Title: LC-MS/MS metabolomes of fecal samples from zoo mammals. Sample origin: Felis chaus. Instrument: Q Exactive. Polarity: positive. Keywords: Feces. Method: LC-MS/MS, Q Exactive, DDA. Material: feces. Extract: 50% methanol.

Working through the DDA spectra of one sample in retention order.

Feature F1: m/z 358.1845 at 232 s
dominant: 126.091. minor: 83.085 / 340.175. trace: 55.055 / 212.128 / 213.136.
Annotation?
Formula only (level 4): ion C17H28NO7+; adduct uncertain.
Fragment ions: 340.175: C17H26NO6+ loss of H2O; 212.128: C11H18NO3+ loss of C6H10O4; 126.091: C7H12NO+; 83.085: C6H11+; 55.055: C4H7+

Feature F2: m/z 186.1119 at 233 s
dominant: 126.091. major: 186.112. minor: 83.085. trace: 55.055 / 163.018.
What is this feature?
Ion C9H16NO3+, likely [M+H]+ of C9H15NO3; structure open. (p = 0.94).
Fragment ions: 186.112: C9H16NO3+ (precursor); 126.091: C7H12NO+ loss of C2H4O2; 83.085: C6H11+ loss of C3H5NO3; 55.055: C4H7+ loss of C5H9NO3

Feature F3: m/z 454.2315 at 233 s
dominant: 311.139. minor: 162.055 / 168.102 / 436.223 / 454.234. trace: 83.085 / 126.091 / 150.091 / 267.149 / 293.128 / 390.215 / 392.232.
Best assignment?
The ion is C25H32N3O5+. (p = 0.99).
Fragment ions: 454.234: C25H32N3O5+ (precursor); 436.223: C25H30N3O4+ loss of H2O; 392.232: C24H30N3O2+ loss of CH2O3; 311.139: C18H19N2O3+ loss of C7H13NO2; 293.128: C18H17N2O2+ loss of C7H15NO3; 267.149: C17H19N2O+ loss of C8H13NO4; 168.102: C9H14NO2+; 162.055: C9H8NO2+; 126.091: C7H12NO+

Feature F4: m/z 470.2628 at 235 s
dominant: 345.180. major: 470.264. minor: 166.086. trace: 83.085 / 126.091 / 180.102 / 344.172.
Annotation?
The ion is C26H36N3O5+. May be an in-source fragment. (p = 0.94).
Fragment ions: 470.264: C26H36N3O5+ (precursor); 345.180: C19H25N2O4+ loss of C7H11NO; 180.102: C10H14NO2+; 166.086: C9H12NO2+; 126.091: C7H12NO+

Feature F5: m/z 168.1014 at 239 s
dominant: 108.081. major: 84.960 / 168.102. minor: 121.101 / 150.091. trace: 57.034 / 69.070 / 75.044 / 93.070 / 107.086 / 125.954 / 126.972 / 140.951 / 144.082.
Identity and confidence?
The ion is C9H14NO2+. (p = 0.98).
Fragment ions: 168.102: C9H14NO2+ (precursor); 150.091: C9H12NO+ loss of H2O; 108.081: C7H10N+ loss of C2H4O2; 93.070: C7H9+ loss of C2H5NO2; 75.044: C3H7O2+ loss of C6H7N; 69.070: C5H9+ loss of C4H5NO2; 57.034: C3H5O+ loss of C6H9NO

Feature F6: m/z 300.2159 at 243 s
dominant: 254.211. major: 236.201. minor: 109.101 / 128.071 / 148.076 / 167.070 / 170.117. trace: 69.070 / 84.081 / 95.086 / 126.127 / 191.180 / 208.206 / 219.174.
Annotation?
Ion C16H30NO4+, likely [M+H]+ of C16H29NO4; structure open. (p = 0.92).
Fragment ions: 254.211: C15H28NO2+ loss of CH2O2; 236.201: C15H26NO+ loss of CH2O2 + H2O; 219.174: C15H23O+ loss of CH7NO3; 208.206: C14H26N+ loss of C2H4O4; 191.180: C14H23+ loss of C2H7NO4; 170.117: C9H16NO2+ loss of C7H14O2; 148.076: C9H10NO+ loss of C7H20O3; 128.071: C6H10NO2+ loss of C10H20O2; 126.127: C8H16N+ loss of C8H14O4; 109.101: C8H13+ loss of C8H17NO4; 95.086: C7H11+; 69.070: C5H9+

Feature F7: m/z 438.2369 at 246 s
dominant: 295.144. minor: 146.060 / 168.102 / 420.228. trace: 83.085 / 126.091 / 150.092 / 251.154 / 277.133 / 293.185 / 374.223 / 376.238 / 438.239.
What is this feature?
Tentative composition C25H32N3O4+. (p = 0.76).
Fragment ions: 438.239: C25H32N3O4+ (precursor); 420.228: C25H30N3O3+ loss of H2O; 376.238: C24H30N3O+ loss of CH2O3; 295.144: C18H19N2O2+ loss of C7H13NO2; 277.133: C18H17N2O+ loss of C7H15NO3; 251.154: C17H19N2+ loss of C8H13NO4; 168.102: C9H14NO2+; 146.060: C9H8NO+; 126.091: C7H12NO+

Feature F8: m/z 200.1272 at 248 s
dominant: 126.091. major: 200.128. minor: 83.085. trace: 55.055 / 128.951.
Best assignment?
Ion C10H18NO3+, likely [M+H]+ of C10H17NO3; structure open. (p = 0.95).
Fragment ions: 200.128: C10H18NO3+ (precursor); 126.091: C7H12NO+ loss of C3H6O2; 83.085: C6H11+ loss of C4H7NO3; 55.055: C4H7+ loss of C6H11NO3

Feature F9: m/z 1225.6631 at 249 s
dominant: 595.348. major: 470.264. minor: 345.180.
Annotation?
No confident match or formula.

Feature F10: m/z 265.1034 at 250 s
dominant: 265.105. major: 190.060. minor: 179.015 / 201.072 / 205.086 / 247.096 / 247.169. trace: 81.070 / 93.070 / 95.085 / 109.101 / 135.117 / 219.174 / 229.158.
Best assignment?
The ion is C12H18NaO5+. (p = 0.92).
Fragment ions: 265.105: C12H18NaO5+ (precursor); 205.086: C12H13O3+ loss of H5NaO2; 201.072: C7H14NaO5+ loss of C5H4; 190.060: C9H11NaO3+•; 135.117: C10H15+ loss of C2H3NaO5; 109.101: C8H13+ loss of C4H5NaO5; 95.085: C7H11+ loss of C5H7NaO5; 93.070: C7H9+ loss of C5H9NaO5; 81.070: C6H9+ loss of C6H9NaO5

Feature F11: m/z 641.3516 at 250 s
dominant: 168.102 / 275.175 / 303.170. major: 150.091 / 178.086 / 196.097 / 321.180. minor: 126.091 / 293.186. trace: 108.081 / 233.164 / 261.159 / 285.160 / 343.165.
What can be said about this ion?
The ion is C34H49N4O8+. This ion alone may not settle the call. (p = 0.91).
Fragment ions: 343.165: C19H23N2O4+; 321.180: C17H25N2O4+; 303.170: C17H23N2O3+; 293.186: C16H25N2O3+; 275.175: C16H23N2O2+; 196.097: C10H14NO3+; 178.086: C10H12NO2+; 168.102: C9H14NO2+; 150.091: C9H12NO+; 126.091: C7H12NO+; 108.081: C7H10N+

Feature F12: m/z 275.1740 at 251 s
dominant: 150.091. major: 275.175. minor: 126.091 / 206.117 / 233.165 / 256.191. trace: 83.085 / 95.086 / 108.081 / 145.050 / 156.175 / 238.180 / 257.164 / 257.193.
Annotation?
Tentative composition C16H23N2O2+. (p = 0.73) Co-elutes with F11, which gives this ion as a fragment: possibly formed in the source.
Fragment ions: 275.175: C16H23N2O2+ (precursor); 257.164: C16H21N2O+ loss of H2O; 233.165: C14H21N2O+ loss of C2H2O; 206.117: C12H16NO2+ loss of C4H7N; 150.091: C9H12NO+ loss of C7H11NO; 126.091: C7H12NO+ loss of C9H11NO; 108.081: C7H10N+ loss of C9H13NO2; 95.086: C7H11+ loss of C9H12N2O2; 83.085: C6H11+ loss of C10H12N2O2

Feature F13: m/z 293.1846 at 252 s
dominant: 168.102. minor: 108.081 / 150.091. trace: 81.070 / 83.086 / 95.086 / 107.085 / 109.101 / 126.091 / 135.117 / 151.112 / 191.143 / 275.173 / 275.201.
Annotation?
The ion is C16H25N2O3+. (p = 0.98) May be an in-source fragment of F11.
Fragment ions: 191.143: C13H19O+ loss of C3H6N2O2; 168.102: C9H14NO2+ loss of C7H11NO; 151.112: C10H15O+ loss of C6H10N2O2; 150.091: C9H12NO+ loss of C7H13NO2; 135.117: C10H15+ loss of C6H10N2O3; 126.091: C7H12NO+ loss of C9H13NO2; 109.101: C8H13+ loss of C8H12N2O3; 108.081: C7H10N+ loss of C9H15NO3; 107.085: C8H11+ loss of C8H14N2O3; 95.086: C7H11+ loss of C9H14N2O3; 83.086: C6H11+; 81.070: C6H9+

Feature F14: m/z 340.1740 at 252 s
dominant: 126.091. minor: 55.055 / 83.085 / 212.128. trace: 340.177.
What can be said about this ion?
Formula only (level 4): ion C17H26NO6+; adduct uncertain.
Fragment ions: 340.177: C17H26NO6+ (precursor); 212.128: C11H18NO3+ loss of C6H8O3; 83.085: C6H11+; 55.055: C4H7+

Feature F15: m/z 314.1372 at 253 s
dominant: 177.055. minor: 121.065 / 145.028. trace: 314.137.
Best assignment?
The ion is C18H20NO4+. (p = 1.00).
Fragment ions: 314.137: C18H20NO4+ (precursor); 177.055: C10H9O3+ loss of C8H11NO; 145.028: C9H5O2+ loss of C9H15NO2; 121.065: C8H9O+ loss of C10H11NO3

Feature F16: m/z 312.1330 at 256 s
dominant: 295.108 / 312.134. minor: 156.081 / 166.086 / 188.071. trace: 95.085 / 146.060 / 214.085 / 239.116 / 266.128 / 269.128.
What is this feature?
Ion C17H18N3O3+, likely [M+H]+ of C17H17N3O3; structure open. (p = 0.82).
Fragment ions: 312.134: C17H18N3O3+ (precursor); 295.108: C17H15N2O3+ loss of NH3; 269.128: C16H17N2O2+ loss of HNCO; 266.128: C16H16N3O+ loss of CH2O2; 188.071: C11H10NO2+ loss of C6H8N2O; 166.086: C9H12NO2+ loss of C8H6N2O; 156.081: C11H10N+ loss of C6H8N2O3

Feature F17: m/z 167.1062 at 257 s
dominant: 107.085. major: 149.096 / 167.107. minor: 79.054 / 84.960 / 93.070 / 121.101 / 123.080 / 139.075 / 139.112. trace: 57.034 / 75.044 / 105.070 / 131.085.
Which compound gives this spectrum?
The ion is C10H15O2+. (p = 1.00).
Fragment ions: 167.107: C10H15O2+ (precursor); 149.096: C10H13O+ loss of H2O; 139.112: C9H15O+ loss of CO; 139.075: C8H11O2+ loss of C2H4; 131.085: C10H11+ loss of 2 H2O; 123.080: C8H11O+ loss of C2H4O; 121.101: C9H13+ loss of CH2O2; 107.085: C8H11+ loss of C2H4O2; 105.070: C8H9+ loss of C2H6O2; 93.070: C7H9+ loss of C3H6O2; 79.054: C6H7+ loss of C4H8O2; 75.044: C3H7O2+ loss of C7H8; 57.034: C3H5O+ loss of C7H10O

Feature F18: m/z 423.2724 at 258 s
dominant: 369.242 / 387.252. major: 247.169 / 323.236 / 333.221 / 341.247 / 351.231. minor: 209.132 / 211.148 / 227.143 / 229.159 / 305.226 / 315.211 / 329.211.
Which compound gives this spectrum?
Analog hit: 3a-7,12-diketo-cholanic-acid | CC(CCC(=O)O)C1CCC2C3C(=O)CC4CC(O)CCC4(C)C3CC(=O)C12C | [M+H]+ | delta +18.0106 | +H2O. (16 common, 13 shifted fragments) Ion formula C24H39O6+. Treat the relationship as a lead only.
Fragment ions: 387.252: C24H35O4+ loss of 2 H2O; 369.242: C24H33O3+ loss of 3 H2O; 351.231: C24H31O2+ loss of H8O4; 341.247: C23H33O2+ loss of CH6O4; 329.211: C21H29O3+ loss of C3H10O3; 323.236: C23H31O+ loss of CH8O5; 305.226: C23H29+ loss of CH10O6; 247.169: C16H23O2+ loss of C8H16O4; 229.159: C16H21O+ loss of C8H18O5; 227.143: C16H19O+ loss of C8H20O5; 211.148: C16H19+; 209.132: C16H17+

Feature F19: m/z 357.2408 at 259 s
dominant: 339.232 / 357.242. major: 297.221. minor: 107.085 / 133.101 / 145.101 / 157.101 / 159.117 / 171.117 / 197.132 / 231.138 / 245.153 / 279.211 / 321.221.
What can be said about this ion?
Level 3: related to the [M+H-2H2O]+ ion of a known compound, CC(CC(=O)O)C1CCC2C3C(O)CC4CC(O)CCC4(C)C3CC(O)C12C, with -H2 (-2.0157 Da). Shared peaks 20, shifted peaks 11. That gives C23H33O3+. The formula is firmer than the structure.
Fragment ions: 357.242: C23H33O3+ (precursor); 339.232: C23H31O2+ loss of H2O; 321.221: C23H29O+ loss of 2 H2O; 279.211: C21H27+ loss of C2H6O3; 245.153: C16H21O2+ loss of C7H12O; 231.138: C15H19O2+ loss of C8H14O; 197.132: C15H17+ loss of C8H16O3; 171.117: C13H15+ loss of C10H18O3; 159.117: C12H15+ loss of C11H18O3; 157.101: C12H13+; 145.101: C11H13+; 133.101: C10H13+; 107.085: C8H11+

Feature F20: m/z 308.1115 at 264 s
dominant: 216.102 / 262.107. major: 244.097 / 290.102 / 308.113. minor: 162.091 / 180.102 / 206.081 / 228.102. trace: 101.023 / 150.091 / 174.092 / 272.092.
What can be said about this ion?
The ion is C15H18NO6+. (p = 0.98).
Fragment ions: 308.113: C15H18NO6+ (precursor); 290.102: C15H16NO5+ loss of H2O; 272.092: C15H14NO4+ loss of 2 H2O; 262.107: C14H16NO4+ loss of CH2O2; 244.097: C14H14NO3+ loss of CH2O2 + H2O; 228.102: C14H14NO2+ loss of CH4O4; 216.102: C13H14NO2+ loss of C2H4O4; 206.081: C11H12NO3+ loss of C4H6O3; 180.102: C10H14NO2+ loss of C5H4O4; 174.092: C11H12NO+ loss of C4H6O5; 162.091: C10H12NO+ loss of C5H6O5; 150.091: C9H12NO+ loss of C6H6O5; 101.023: C4H5O3+

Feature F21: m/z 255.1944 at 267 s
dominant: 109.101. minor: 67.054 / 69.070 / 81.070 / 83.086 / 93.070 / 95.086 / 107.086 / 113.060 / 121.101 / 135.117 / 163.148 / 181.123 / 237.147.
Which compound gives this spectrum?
Ion C15H27O3+, likely [M+H]+ of C15H26O3; structure open. (p = 0.85).
Fragment ions: 181.123: C11H17O2+ loss of C4H10O; 163.148: C12H19+ loss of C3H8O3; 135.117: C10H15+ loss of C5H12O3; 121.101: C9H13+ loss of C6H14O3; 113.060: C6H9O2+ loss of C9H18O; 109.101: C8H13+ loss of C7H14O3; 107.086: C8H11+ loss of C7H16O3; 95.086: C7H11+ loss of C8H16O3; 93.070: C7H9+ loss of C8H18O3; 83.086: C6H11+ loss of C9H16O3; 81.070: C6H9+ loss of C9H18O3; 69.070: C5H9+ loss of C10H18O3; 67.054: C5H7+ loss of C10H20O3

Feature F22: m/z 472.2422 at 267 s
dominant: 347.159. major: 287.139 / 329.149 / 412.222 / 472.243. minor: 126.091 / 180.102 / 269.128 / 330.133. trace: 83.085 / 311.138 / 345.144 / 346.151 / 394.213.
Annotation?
Ion C25H34N3O6+, likely [M+H]+ of C25H33N3O6; structure open. (p = 0.90).
Fragment ions: 472.243: C25H34N3O6+ (precursor); 412.222: C23H30N3O4+ loss of C2H4O2; 394.213: C23H28N3O3+ loss of C2H6O3; 347.159: C18H23N2O5+ loss of C7H11NO; 345.144: C18H21N2O5+ loss of C7H13NO; 330.133: C18H20NO5+ loss of C7H14N2O; 329.149: C18H21N2O4+ loss of C7H13NO2; 287.139: C16H19N2O3+ loss of C9H15NO3; 269.128: C16H17N2O2+; 180.102: C10H14NO2+; 126.091: C7H12NO+; 83.085: C6H11+

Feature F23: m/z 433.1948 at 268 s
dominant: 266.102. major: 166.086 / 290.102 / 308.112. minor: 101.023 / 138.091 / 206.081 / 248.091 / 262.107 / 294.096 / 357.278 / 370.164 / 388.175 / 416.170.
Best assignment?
The ion is C22H29N2O7+. (p = 0.98).
Fragment ions: 416.170: C22H26NO7+ loss of NH3; 388.175: C21H26NO6+ loss of CH3NO; 370.164: C21H24NO5+ loss of CH5NO2; 308.112: C15H18NO6+ loss of C7H11NO; 294.096: C14H16NO6+ loss of C8H13NO; 290.102: C15H16NO5+ loss of C7H13NO2; 266.102: C13H16NO5+ loss of C9H13NO2; 262.107: C14H16NO4+ loss of C8H13NO3; 248.091: C13H14NO4+ loss of C9H15NO3; 206.081: C11H12NO3+; 166.086: C9H12NO2+; 138.091: C8H12NO+; 101.023: C4H5O3+

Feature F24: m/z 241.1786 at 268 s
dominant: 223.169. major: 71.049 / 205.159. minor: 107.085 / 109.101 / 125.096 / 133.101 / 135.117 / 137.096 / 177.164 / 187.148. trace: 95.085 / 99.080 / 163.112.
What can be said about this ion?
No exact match. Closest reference: FA 18:2;O ([M+H]+ 297.2424), shifted by -56.0626 (-C4H8). (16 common, 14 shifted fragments) Ion C14H25O3+, neutral C14H24O3. The formula is firmer than the structure.
Fragment ions: 223.169: C14H23O2+ loss of H2O; 205.159: C14H21O+ loss of 2 H2O; 187.148: C14H19+ loss of 3 H2O; 177.164: C13H21+ loss of CH2O2 + H2O; 163.112: C11H15O+ loss of C3H10O2; 135.117: C10H15+ loss of C4H10O3; 125.096: C8H13O+ loss of C6H12O2; 109.101: C8H13+ loss of C6H12O3; 107.085: C8H11+ loss of C6H14O3; 99.080: C6H11O+ loss of C8H14O2; 95.085: C7H11+ loss of C7H14O3; 71.049: C4H7O+ loss of C10H18O2

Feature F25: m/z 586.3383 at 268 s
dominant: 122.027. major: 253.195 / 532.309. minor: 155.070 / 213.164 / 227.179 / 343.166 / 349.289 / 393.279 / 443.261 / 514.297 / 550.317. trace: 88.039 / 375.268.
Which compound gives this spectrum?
Ion C30H52NO8S+, likely [M+H]+ of C30H51NO8S; structure open. (p = 0.95).
Fragment ions: 532.309: C30H46NO5S+ loss of 3 H2O; 514.297: C30H44NO4S+ loss of H8O4; 443.261: C27H39O3S+ loss of C3H13NO5; 393.279: C27H37O2+ loss of C3H15NO6S; 375.268: C27H35O+; 253.195: C19H25+; 227.179: C17H23+; 213.164: C16H21+; 155.070: C8H11O3+; 122.027: C3H8NO2S+; 88.039: C3H6NO2+

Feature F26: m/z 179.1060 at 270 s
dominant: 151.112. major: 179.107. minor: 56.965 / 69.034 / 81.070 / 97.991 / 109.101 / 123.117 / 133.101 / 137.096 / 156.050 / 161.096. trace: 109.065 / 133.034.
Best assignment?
The ion is C11H15O2+. (p = 1.00).
Fragment ions: 179.107: C11H15O2+ (precursor); 161.096: C11H13O+ loss of H2O; 151.112: C10H15O+ loss of CO; 137.096: C9H13O+ loss of C2H2O; 133.101: C10H13+ loss of CH2O2; 123.117: C9H15+ loss of C2O2; 109.101: C8H13+ loss of C3H2O2; 109.065: C7H9O+ loss of C4H6O; 81.070: C6H9+ loss of C5H6O2; 69.034: C4H5O+ loss of C7H10O

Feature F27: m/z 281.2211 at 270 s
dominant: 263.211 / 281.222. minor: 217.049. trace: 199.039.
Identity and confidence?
The ion is C16H29N2O2+. (p = 0.97).
Fragment ions: 281.222: C16H29N2O2+ (precursor); 263.211: C16H27N2O+ loss of H2O

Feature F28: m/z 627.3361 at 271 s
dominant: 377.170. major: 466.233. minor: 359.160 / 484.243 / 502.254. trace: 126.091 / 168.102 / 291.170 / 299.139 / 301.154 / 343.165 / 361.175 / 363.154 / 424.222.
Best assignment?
Ion C33H47N4O8+, likely [M+H]+ of C33H46N4O8; structure open. (p = 0.91).
Fragment ions: 502.254: C26H36N3O7+ loss of C7H11NO; 484.243: C26H34N3O6+ loss of C7H13NO2; 466.233: C26H32N3O5+ loss of C7H15NO3; 424.222: C24H30N3O4+; 377.170: C19H25N2O6+; 363.154: C18H23N2O6+; 361.175: C19H25N2O5+; 359.160: C19H23N2O5+; 343.165: C19H23N2O4+; 301.154: C17H21N2O3+; 299.139: C17H19N2O3+; 291.170: C16H23N2O3+; 168.102: C9H14NO2+; 126.091: C7H12NO+

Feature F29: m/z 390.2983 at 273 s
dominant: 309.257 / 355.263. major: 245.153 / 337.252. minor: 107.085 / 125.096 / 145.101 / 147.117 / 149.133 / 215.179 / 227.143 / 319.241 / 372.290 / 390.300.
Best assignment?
The ion is C24H40NO3+. (p = 0.98).
Fragment ions: 390.300: C24H40NO3+ (precursor); 372.290: C24H38NO2+ loss of H2O; 355.263: C24H35O2+ loss of H2O + NH3; 337.252: C24H33O+ loss of 2 H2O + NH3; 319.241: C24H31+ loss of H9NO3; 309.257: C23H33+ loss of CH7NO3; 245.153: C16H21O2+ loss of C8H19NO; 215.179: C16H23+ loss of C8H17NO3; 149.133: C11H17+; 147.117: C11H15+; 145.101: C11H13+; 125.096: C8H13O+; 107.085: C8H11+

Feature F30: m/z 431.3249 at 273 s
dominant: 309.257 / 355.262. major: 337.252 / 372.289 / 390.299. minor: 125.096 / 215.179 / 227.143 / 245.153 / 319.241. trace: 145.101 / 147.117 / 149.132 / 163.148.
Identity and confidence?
The ion is C26H43N2O3+. This ion alone may not settle the call. (p = 0.90).
Fragment ions: 390.299: C24H40NO3+ loss of C2H3N; 372.289: C24H38NO2+ loss of C2H5NO; 355.262: C24H35O2+ loss of C2H8N2O; 337.252: C24H33O+ loss of C2H10N2O2; 319.241: C24H31+ loss of C2H12N2O3; 309.257: C23H33+ loss of C3H10N2O3; 245.153: C16H21O2+ loss of C10H22N2O; 227.143: C16H19O+; 215.179: C16H23+; 163.148: C12H19+; 149.132: C11H17+; 147.117: C11H15+; 145.101: C11H13+; 125.096: C8H13O+

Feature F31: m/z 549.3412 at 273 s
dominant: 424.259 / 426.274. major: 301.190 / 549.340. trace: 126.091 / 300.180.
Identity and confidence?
Ion C32H45N4O4+, likely [M+H]+ of C32H44N4O4; structure open. (p = 0.93).
Fragment ions: 549.340: C32H45N4O4+ (precursor); 426.274: C25H36N3O3+ loss of C7H9NO; 424.259: C25H34N3O3+ loss of C7H11NO; 301.190: C18H25N2O2+

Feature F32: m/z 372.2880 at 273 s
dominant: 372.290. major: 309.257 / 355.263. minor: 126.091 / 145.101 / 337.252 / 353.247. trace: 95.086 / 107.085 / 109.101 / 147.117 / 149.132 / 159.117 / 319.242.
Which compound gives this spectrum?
The ion is C24H38NO2+. (p = 0.98) Co-elutes with F29, which gives this ion as a fragment: possibly formed in the source.
Fragment ions: 372.290: C24H38NO2+ (precursor); 355.263: C24H35O2+ loss of NH3; 337.252: C24H33O+ loss of H2O + NH3; 319.242: C24H31+ loss of 2 H2O + NH3; 309.257: C23H33+ loss of CH5NO2; 159.117: C12H15+; 149.132: C11H17+; 147.117: C11H15+; 145.101: C11H13+; 126.091: C7H12NO+; 109.101: C8H13+; 107.085: C8H11+; 95.086: C7H11+

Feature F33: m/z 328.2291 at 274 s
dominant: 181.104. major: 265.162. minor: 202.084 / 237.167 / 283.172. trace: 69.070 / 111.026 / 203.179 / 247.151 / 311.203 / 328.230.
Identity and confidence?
Ion C18H34NO2S+, likely [M+NH4]+ of C18H30O2S; structure open. (p = 0.91).
Fragment ions: 328.230: C18H34NO2S+ (precursor); 311.203: C18H31O2S+ loss of NH3; 283.172: C16H27O2S+ loss of C2H7N; 265.162: C16H25OS+ loss of C2H9NO; 247.151: C16H23S+ loss of C2H11NO2; 237.167: C15H25S+ loss of C3H9NO2; 181.104: C11H17S+ loss of C7H17NO2; 111.026: C6H7S+; 69.070: C5H9+
Possible structures for C18H30O2S [M+NH4]+ (probability): 8-(5-hexylthiophen-2-yl)octanoic acid, CCCCCCc1ccc(CCCCCCCC(=O)O)s1, p=0.24; not listed, p=0.76
